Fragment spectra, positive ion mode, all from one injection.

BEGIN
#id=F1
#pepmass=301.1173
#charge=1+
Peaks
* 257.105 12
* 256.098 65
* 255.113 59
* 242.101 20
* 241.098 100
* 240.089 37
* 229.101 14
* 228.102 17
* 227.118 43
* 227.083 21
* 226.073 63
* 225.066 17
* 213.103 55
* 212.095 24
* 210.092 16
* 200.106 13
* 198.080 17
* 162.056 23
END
C16H17N2O4+; most likely C16H16N2O4 as [M+H]+. No structure assigned. Confidence 0.75. RT = 199 s.
Peaks:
  256.098 C15H14NO3+
  255.113 C15H15N2O2+
  241.098 C14H13N2O2+
  228.102 C14H14NO2+
  227.118 C14H15N2O+
  227.083 C13H11N2O2+
  225.066 C13H9N2O2+
  213.103 C13H13N2O+
  210.092 C14H12NO+
  200.106 C13H14NO+
  162.056 C9H8NO2+

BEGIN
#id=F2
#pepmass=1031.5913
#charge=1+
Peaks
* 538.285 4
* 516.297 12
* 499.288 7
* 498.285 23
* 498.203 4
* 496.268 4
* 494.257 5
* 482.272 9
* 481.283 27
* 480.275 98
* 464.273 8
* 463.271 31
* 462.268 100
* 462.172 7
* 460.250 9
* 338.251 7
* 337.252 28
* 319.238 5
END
Composition C52H91N2O14S2+; not identified further. Confidence 1.00. RT = 229 s.
Peaks:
  319.238 C19H31N2O2+
Candidates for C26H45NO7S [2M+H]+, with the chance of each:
  Taurocholic acid, CC(CCC(=O)NCCS(=O)(=O)O)C1CCC2C3C(O)CC4CC(O)CCC4(C)C3CC(O)C12C 0.30
  CC1CC(O)CC2CC(O)C3C(CC(O)C4(C)C(C(C)CCC(=O)NCCS(=O)(=O)O)CCC34)C12 0.03
  not listed 0.67

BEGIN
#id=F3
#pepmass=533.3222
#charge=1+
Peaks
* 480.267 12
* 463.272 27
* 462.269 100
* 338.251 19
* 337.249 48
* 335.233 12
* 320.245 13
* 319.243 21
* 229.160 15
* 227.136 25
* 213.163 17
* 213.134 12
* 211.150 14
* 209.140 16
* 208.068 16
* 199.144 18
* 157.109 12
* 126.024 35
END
[M+NH4]+ of C26H45NO7S: Taurocholic acid, CC(CCC(=O)NCCS(=O)(=O)O)C1CCC2C3C(O)CC4CC(O)CCC4(C)C3CC(O)C12C, or an isomer much like it. Confidence 0.97. RT = 268 s.
Peaks:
  462.269 C26H40NO4S+
  337.249 C19H33N2O3+
  335.233 C19H31N2O3+
  320.245 C16H34NO5+
  229.160 C16H21O+
  213.163 C16H21+
  211.150 C16H19+
  209.140 C9H21O5+
  199.144 C10H19N2O2+
Candidates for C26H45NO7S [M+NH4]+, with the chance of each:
  Taurocholic acid, CC(CCC(=O)NCCS(=O)(=O)O)C1CCC2C3C(O)CC4CC(O)CCC4(C)C3CC(O)C12C 0.48
  CC(CCC(=O)NCCS(=O)(=O)O)C1CCC2C3(O)CCC4CC(O)CCC4(C)C3CC(O)C12C 0.12
  CC(CCC(=O)NCCS(=O)(=O)O)C1CCC2C3CC(O)C4CC(O)CCC4(C)C3CC(O)C12C 0.03
  not listed 0.37

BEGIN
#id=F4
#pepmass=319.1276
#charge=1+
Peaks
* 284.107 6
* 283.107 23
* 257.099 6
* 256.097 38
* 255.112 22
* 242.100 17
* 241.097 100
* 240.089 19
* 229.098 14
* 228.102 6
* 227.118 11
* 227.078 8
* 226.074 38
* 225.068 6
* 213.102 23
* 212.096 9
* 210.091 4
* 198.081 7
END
C16H19N2O5+; most likely C16H18N2O5 as [M+H]+. No structure assigned. Confidence 0.94. RT = 199 s.
Peaks:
  283.107 C16H15N2O3+
  256.097 C15H14NO3+
  255.112 C15H15N2O2+
  241.097 C14H13N2O2+
  229.098 C13H13N2O2+
  228.102 C14H14NO2+
  227.118 C14H15N2O+
  225.068 C13H9N2O2+
  213.102 C13H13N2O+
  210.091 C14H12NO+
Candidates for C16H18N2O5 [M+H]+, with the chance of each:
  C=CC1=C(C)C(O)(C=C2NC(=O)C(CCC(=O)O)=C2C)NC1=O 0.10
  C=CC1=C(C)C(=O)NC1(O)C=C1NC(=O)C(CCC(=O)O)=C1C 0.08
  C=CC1=C(C)C(=O)NC1=CC1(O)NC(=O)C(CCC(=O)O)=C1C 0.05
  not listed 0.77

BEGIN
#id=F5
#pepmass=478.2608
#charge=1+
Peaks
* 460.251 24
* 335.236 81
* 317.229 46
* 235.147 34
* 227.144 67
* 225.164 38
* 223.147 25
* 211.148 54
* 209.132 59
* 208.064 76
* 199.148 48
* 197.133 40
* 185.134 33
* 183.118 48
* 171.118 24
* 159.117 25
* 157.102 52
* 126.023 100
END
Composition C26H40NO5S+; not identified further. Likely class: Steroids and steroid derivatives. Confidence 1.00. RT = 228 s.
Peaks:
  460.251 C26H38NO4S+
  335.236 C24H31O+
  235.147 C18H19+
  227.144 C16H19O+
  225.164 C17H21+
  223.147 C17H19+
  211.148 C16H19+
  209.132 C16H17+
  208.064 C7H14NO4S+
  199.148 C15H19+
  197.133 C15H17+
  185.134 C14H17+
  183.118 C14H15+
  171.118 C13H15+
  159.117 C12H15+
  157.102 C12H13+
  126.023 C2H8NO3S+

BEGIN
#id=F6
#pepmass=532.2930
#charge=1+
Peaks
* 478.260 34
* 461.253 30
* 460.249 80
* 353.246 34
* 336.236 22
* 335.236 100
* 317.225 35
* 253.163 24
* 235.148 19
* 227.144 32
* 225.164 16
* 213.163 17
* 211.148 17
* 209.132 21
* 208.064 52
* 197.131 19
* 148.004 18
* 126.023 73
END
C26H46NO8S+; most likely C26H45NO8S as [M+H]+. No structure assigned. Likely class: Steroids and steroid derivatives. Confidence 0.96. RT = 233 s.
Peaks:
  353.246 C24H33O2+
  335.236 C24H31O+
  317.225 C24H29+
  235.148 C18H19+
  227.144 C16H19O+
  225.164 C17H21+
  213.163 C16H21+
  211.148 C16H19+
  209.132 C16H17+
  208.064 C7H14NO4S+
  197.131 C15H17+
  126.023 C2H8NO3S+
Candidates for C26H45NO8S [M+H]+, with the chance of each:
  CC(CCC(=O)NCCS(=O)(=O)O)C1CCC2(O)C3C(O)CC4CC(O)CC(O)C4(C)C3CCC12C 0.04
  CC(CCC(=O)NCCS(=O)(=O)O)C1CCC2C3C(O)C(O)C4CC(O)CCC4(C)C3CC(O)C12C (in silico) 0.03
  CC(CCC(=O)NCCS(=O)(=O)O)C1CCC2C3C(O)CC4CC(O)CC(O)C4(C)C3CC(O)C12C (in silico) 0.03
  not listed 0.90

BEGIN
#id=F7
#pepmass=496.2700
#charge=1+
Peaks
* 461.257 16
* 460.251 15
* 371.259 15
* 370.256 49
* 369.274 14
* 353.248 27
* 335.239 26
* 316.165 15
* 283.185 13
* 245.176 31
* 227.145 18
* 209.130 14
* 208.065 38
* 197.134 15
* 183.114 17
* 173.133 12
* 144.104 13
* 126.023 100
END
Composition C26H42NO6S+; not identified further. Likely class: Steroids and steroid derivatives. Confidence 0.94. RT = 222 s.
Peaks:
  460.251 C26H38NO4S+
  353.248 C24H33O2+
  245.176 C13H25O4+
  227.145 C16H19O+
  208.065 C7H14NO4S+
  197.134 C15H17+
  173.133 C13H17+
  126.023 C2H8NO3S+
Candidates, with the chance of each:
  CC(CCC(=O)NCCS(=O)(=O)O)C1CCC2C3=CCC4CC(O)CCC4(C)C3CC(=O)C21C as [M+H]+ (in silico) 0.07
  CC(CCC(=O)NCCS(=O)(=O)O)C1CCC2C3C(=O)C(O)C4CC(O)CCC4(C)C3CCC12C as [M+H-H2O]+ (in silico) 0.03
  not listed 0.90

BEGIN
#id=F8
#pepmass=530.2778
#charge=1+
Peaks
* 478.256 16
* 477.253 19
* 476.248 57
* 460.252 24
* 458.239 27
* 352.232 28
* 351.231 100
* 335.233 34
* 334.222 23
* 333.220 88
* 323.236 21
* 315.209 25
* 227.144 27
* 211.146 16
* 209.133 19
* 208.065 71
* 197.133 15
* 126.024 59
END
Composition C26H44NO8S+; not identified further. Likely class: Steroids and steroid derivatives. Confidence 0.96. RT = 230 s.
Peaks:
  476.248 C26H38NO5S+
  458.239 C26H36NO4S+
  351.231 C24H31O2+
  333.220 C24H29O+
  323.236 C23H31O+
  315.209 C24H27+
  227.144 C16H19O+
  209.133 C16H17+
  208.065 C7H14NO4S+
  197.133 C15H17+
Candidates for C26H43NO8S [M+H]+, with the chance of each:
  CC(C=CC(=O)NCCS(=O)(=O)O)C1CCC2C3C(O)C(O)C4CC(O)CCC4(C)C3CC(O)C12C 0.12
  CC(CCC(=O)NCCS(=O)(=O)O)C1CCC2C3C(OO)C=C4CC(O)CCC4(C)C3CC(O)C12C (in silico) 0.03
  not listed 0.85

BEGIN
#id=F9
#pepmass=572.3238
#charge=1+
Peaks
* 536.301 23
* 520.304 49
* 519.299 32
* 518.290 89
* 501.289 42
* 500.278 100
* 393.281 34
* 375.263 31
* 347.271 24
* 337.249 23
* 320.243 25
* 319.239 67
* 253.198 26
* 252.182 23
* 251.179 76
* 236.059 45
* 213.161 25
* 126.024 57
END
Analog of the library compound (CC(CCC(O)C(C)C(=O)NCCS(=O)(=O)O)C1CCC2C3C(O)CC4CC(O)CCC4(C)C3CC(O)C12C); mass difference -2.0157, -H2. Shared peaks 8, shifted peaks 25. So [M+H]+ of C29H49NO8S. Most simply two fewer hydrogens (one more ring or double bond), position undetermined. Treat the relationship as a lead only. RT = 274 s.
Peaks:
  536.301 C29H46NO6S+
  519.299 C26H47O8S+
  501.289 C26H45O7S+
  253.198 C16H29S+
  251.179 C19H23+
  236.059 C8H14NO5S+

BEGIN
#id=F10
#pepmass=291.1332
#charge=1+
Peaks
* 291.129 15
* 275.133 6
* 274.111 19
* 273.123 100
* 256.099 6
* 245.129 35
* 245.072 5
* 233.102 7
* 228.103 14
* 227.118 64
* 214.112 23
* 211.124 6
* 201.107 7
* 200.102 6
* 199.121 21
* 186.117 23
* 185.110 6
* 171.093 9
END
C15H19N2O4+; most likely C15H18N2O4 as [M+H]+. No structure assigned. Confidence 0.82. RT = 95 s.
Peaks:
  273.123 C15H17N2O3+
  256.099 C15H14NO3+
  245.129 C14H17N2O2+
  228.103 C14H14NO2+
  227.118 C14H15N2O+
  211.124 C14H15N2+

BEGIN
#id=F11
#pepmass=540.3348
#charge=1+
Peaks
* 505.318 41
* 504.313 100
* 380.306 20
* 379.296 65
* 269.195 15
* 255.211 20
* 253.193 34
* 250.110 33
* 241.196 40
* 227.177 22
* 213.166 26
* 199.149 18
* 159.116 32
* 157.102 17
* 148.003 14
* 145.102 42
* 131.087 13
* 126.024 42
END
Composition C29H50NO6S+; not identified further. Likely class: Steroids and steroid derivatives. Confidence 0.99. RT = 293 s.
Peaks:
  504.313 C29H46NO4S+
  269.195 C16H29OS+
  255.211 C19H27+
  253.193 C19H25+
  250.110 C10H20NO4S+
  241.196 C18H25+
  213.166 C13H25S+
  199.149 C15H19+
  159.116 C12H15+
  157.102 C12H13+
  145.102 C11H13+

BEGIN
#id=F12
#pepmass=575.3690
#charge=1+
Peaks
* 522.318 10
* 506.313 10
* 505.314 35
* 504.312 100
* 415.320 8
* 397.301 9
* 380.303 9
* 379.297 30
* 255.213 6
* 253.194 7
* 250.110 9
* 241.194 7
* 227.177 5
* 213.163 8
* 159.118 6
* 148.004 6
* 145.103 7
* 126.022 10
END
C29H55N2O7S+; most likely C29H51NO7S as [M+NH4]+. No structure assigned. Likely class: Steroids and steroid derivatives. Confidence 0.97. RT = 294 s.
Peaks:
  506.313 C25H48NO7S+
  253.194 C19H25+
  250.110 C10H20NO4S+
  241.194 C18H25+
  227.177 C12H23N2O2+
  213.163 C16H21+
  159.118 C12H15+
  126.022 C2H8NO3S+
Candidates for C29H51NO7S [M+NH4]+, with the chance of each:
  CC(CCCC(C)C1CCC2C3C(O)CC4CC(O)CCC4(C)C3CC(O)C12C)C(=O)NCCS(=O)(=O)O 0.47
  not listed 0.53

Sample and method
Source given for the study: animalia
Instrument: maXis
Preparation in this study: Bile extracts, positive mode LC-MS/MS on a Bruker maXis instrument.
Material: bile
Method: positive mode LC-MS/MS, maXis
Title: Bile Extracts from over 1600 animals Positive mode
